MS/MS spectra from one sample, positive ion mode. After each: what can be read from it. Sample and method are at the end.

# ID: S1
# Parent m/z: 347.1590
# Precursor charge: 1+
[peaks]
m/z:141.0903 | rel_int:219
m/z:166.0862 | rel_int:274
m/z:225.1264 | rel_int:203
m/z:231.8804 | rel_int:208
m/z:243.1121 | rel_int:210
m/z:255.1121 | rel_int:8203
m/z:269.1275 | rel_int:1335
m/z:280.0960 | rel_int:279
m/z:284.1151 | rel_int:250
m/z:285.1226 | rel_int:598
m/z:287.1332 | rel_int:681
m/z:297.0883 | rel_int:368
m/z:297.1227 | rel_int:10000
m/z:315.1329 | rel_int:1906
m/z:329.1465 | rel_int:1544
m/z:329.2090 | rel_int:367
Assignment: Ion C18H23N2O5+, likely [M+H]+ of C18H22N2O5; structure open. tR 12.0 min.
Peaks: m/z 255.1121 C15H15N2O2+ (C3H8O3 lost); m/z 269.1275 C16H17N2O2+ (C2H6O3 lost); m/z 285.1226 C16H17N2O3+ (C2H6O2 lost); m/z 297.1227 C17H17N2O3+ (CH6O2 lost); m/z 315.1329 C17H19N2O4+ (CH4O lost)

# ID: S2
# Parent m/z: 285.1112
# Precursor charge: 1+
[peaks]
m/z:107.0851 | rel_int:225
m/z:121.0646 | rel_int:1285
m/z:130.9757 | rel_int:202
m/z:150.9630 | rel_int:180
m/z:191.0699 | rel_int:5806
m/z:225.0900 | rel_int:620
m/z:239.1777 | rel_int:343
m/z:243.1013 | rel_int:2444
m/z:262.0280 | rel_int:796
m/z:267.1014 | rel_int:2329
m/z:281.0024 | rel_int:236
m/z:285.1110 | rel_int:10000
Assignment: Tentative composition C17H17O4+. tR 12.1 min.
Peaks: m/z 121.0646 C8H9O+ (C9H8O3 lost); m/z 191.0699 C11H11O3+ (C6H6O lost); m/z 225.0900 C15H13O2+ (C2H4O2 lost); m/z 243.1013 C15H15O3+ (C2H2O lost); m/z 267.1014 C17H15O3+ (H2O lost); m/z 285.1110 C17H17O4+ (precursor)

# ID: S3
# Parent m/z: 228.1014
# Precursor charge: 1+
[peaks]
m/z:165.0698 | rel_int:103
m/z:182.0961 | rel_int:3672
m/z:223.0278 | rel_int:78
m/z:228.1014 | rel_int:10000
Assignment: Ion formula C14H14NO2+; adduct and structure open. tR 12.1 min.
Peaks: m/z 182.0961 C13H12N+ (CH2O2 lost); m/z 228.1014 C14H14NO2+ (precursor)

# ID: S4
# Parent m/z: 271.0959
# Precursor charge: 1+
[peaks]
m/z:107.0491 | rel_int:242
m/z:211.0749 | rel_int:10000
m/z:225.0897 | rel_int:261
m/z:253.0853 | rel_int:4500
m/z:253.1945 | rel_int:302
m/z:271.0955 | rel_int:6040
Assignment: Ion formula C16H15O4+; adduct and structure open. tR 12.1 min.
Peaks: m/z 211.0749 C14H11O2+ (C2H4O2 lost); m/z 253.0853 C16H13O3+ (H2O lost); m/z 271.0955 C16H15O4+ (precursor)

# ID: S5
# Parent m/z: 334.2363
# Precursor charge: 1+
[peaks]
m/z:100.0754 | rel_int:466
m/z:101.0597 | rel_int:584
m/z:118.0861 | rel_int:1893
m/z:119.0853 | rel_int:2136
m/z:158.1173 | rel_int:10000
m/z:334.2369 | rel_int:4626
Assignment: Ion formula C20H32NO3+; adduct and structure open. tR 12.1 min.
Peaks: m/z 100.0754 C5H10NO+; m/z 101.0597 C5H9O2+; m/z 118.0861 C5H12NO2+; m/z 119.0853 C9H11+; m/z 158.1173 C8H16NO2+ (C12H16O lost); m/z 334.2369 C20H32NO3+ (precursor)

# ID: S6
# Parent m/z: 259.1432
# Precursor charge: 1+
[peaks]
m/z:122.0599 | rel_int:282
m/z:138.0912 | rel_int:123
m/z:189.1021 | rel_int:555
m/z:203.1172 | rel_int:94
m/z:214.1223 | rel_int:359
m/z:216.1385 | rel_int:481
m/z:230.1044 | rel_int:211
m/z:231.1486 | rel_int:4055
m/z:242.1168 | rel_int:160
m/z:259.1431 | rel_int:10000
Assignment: Tentative composition C15H19N2O2+. tR 12.3 min.
Peaks: m/z 122.0599 C7H8NO+ (C8H11NO lost); m/z 189.1021 C11H13N2O+ (C4H6O lost); m/z 214.1223 C14H16NO+ (CH3NO lost); m/z 216.1385 C14H18NO+ (HNCO lost); m/z 231.1486 C14H19N2O+ (CO lost); m/z 259.1431 C15H19N2O2+ (precursor)

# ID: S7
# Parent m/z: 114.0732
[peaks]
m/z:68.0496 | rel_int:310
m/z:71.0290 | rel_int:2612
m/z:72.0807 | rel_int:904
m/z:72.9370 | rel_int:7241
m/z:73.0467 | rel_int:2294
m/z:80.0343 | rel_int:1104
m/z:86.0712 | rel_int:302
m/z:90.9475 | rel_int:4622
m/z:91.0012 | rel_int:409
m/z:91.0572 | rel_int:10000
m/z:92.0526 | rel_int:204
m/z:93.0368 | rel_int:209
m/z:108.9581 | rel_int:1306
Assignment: Unknown. tR 12.3 min.

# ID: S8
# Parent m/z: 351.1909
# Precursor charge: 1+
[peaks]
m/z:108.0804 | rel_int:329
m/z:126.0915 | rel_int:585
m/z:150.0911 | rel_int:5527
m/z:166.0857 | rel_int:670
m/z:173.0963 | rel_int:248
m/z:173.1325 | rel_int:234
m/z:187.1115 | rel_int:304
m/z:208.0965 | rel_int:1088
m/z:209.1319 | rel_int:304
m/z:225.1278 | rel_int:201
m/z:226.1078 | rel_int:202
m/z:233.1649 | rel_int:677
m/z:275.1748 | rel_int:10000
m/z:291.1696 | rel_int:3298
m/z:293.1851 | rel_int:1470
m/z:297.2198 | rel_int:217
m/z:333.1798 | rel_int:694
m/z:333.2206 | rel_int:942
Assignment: Tentative composition C18H27N2O5+. tR 12.3 min.
Peaks: m/z 126.0915 C7H12NO+; m/z 150.0911 C9H12NO+; m/z 166.0857 C9H12NO2+ (C9H15NO3 lost); m/z 208.0965 C11H14NO3+ (C7H13NO2 lost); m/z 233.1649 C14H21N2O+ (C4H6O4 lost); m/z 275.1748 C16H23N2O2+ (C2H4O3 lost); m/z 291.1696 C16H23N2O3+ (C2H4O2 lost); m/z 293.1851 C16H25N2O3+ (C2H2O2 lost); m/z 333.1798 C18H25N2O4+ (H2O lost)

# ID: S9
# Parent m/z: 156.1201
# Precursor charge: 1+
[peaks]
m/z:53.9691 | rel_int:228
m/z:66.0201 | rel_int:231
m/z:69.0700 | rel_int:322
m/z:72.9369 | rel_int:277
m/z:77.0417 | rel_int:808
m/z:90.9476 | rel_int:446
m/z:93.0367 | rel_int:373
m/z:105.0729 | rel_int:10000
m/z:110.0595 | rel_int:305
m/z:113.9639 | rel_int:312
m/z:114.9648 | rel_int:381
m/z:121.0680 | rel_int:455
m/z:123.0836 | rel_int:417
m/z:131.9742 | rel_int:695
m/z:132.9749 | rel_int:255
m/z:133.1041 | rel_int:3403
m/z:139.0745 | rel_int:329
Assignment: Not annotated. tR 12.4 min.

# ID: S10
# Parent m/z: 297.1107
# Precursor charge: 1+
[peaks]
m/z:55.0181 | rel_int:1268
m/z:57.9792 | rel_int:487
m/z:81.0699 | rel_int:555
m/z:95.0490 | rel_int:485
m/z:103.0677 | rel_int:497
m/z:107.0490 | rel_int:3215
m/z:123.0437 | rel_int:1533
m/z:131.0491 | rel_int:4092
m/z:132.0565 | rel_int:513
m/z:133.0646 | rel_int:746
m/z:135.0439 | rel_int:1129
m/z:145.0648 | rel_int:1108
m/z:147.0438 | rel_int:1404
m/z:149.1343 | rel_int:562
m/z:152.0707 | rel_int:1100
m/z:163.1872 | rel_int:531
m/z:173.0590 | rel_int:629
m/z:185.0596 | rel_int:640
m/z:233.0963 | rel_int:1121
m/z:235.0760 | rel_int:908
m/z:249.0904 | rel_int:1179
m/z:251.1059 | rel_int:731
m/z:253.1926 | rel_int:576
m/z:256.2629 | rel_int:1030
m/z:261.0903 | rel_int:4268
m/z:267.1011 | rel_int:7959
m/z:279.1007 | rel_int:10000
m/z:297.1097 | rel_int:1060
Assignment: Ion formula C18H17O4+; adduct and structure open. tR 12.5 min.
Peaks: m/z 55.0181 C3H3O+; m/z 81.0699 C6H9+; m/z 95.0490 C6H7O+; m/z 107.0490 C7H7O+ (C11H10O3 lost); m/z 123.0437 C7H7O2+ (C11H10O2 lost); m/z 131.0491 C9H7O+ (C9H10O3 lost); m/z 133.0646 C9H9O+ (C9H8O3 lost); m/z 135.0439 C8H7O2+ (C10H10O2 lost); m/z 145.0648 C10H9O+ (C8H8O3 lost); m/z 147.0438 C9H7O2+ (C9H10O2 lost); m/z 173.0590 C11H9O2+ (C7H8O2 lost); m/z 185.0596 C12H9O2+ (C6H8O2 lost); m/z 233.0963 C17H13O+ (CH2O2 + H2O lost); m/z 249.0904 C17H13O2+ (CH4O2 lost); m/z 251.1059 C17H15O2+ (CH2O2 lost); m/z 261.0903 C18H13O2+ (2 H2O lost); m/z 267.1011 C17H15O3+ (CH2O lost); m/z 279.1007 C18H15O3+ (H2O lost); m/z 297.1097 C18H17O4+ (precursor)

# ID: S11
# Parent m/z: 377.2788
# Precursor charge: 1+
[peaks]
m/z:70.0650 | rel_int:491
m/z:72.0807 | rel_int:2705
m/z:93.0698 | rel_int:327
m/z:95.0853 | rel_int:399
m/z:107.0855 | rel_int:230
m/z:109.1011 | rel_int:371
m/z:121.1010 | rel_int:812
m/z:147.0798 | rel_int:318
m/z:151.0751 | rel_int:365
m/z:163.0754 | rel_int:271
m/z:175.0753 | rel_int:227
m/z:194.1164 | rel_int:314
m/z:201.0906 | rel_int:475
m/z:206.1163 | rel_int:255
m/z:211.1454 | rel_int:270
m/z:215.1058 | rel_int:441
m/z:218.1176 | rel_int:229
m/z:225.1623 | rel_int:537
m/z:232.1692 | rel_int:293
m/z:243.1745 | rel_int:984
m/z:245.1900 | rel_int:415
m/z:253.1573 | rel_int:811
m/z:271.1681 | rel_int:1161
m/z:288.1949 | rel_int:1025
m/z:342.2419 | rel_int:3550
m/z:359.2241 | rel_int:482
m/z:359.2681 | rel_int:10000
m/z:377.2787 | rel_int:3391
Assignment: Tentative composition C22H37N2O3+. tR 12.5 min.
Peaks: m/z 70.0650 C4H8N+; m/z 72.0807 C4H10N+; m/z 121.1010 C9H13+; m/z 201.0906 C13H13O2+ (C9H24N2O lost); m/z 243.1745 C17H23O+ (C5H14N2O2 lost); m/z 245.1900 C17H25O+ (C5H12N2O2 lost); m/z 288.1949 C18H26NO2+ (C4H11NO lost); m/z 342.2419 C22H32NO2+ (H2O + NH3 lost); m/z 359.2681 C22H35N2O2+ (H2O lost); m/z 377.2787 C22H37N2O3+ (precursor)

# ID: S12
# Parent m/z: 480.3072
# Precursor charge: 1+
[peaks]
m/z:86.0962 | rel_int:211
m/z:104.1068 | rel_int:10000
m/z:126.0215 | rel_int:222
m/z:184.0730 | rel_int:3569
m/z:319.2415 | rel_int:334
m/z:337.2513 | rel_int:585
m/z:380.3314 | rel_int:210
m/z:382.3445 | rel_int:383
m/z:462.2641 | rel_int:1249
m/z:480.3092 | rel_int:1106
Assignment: lysophosphatidylcholine; LPC 15:1; C23H46NO7P; [M+H]+. tR 12.5 min.
Peaks: m/z 104.1068 C5H14NO+; m/z 184.0730 C5H15NO4P+; m/z 480.3092 C23H47NO7P+ (precursor)

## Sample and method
Source: Homo sapiens
Preparation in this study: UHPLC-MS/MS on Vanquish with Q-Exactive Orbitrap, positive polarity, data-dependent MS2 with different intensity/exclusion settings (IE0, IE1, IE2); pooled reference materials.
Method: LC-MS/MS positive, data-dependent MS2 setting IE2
Material: stool
Extract: lyophilized
Treatment: omnivore diet
Project: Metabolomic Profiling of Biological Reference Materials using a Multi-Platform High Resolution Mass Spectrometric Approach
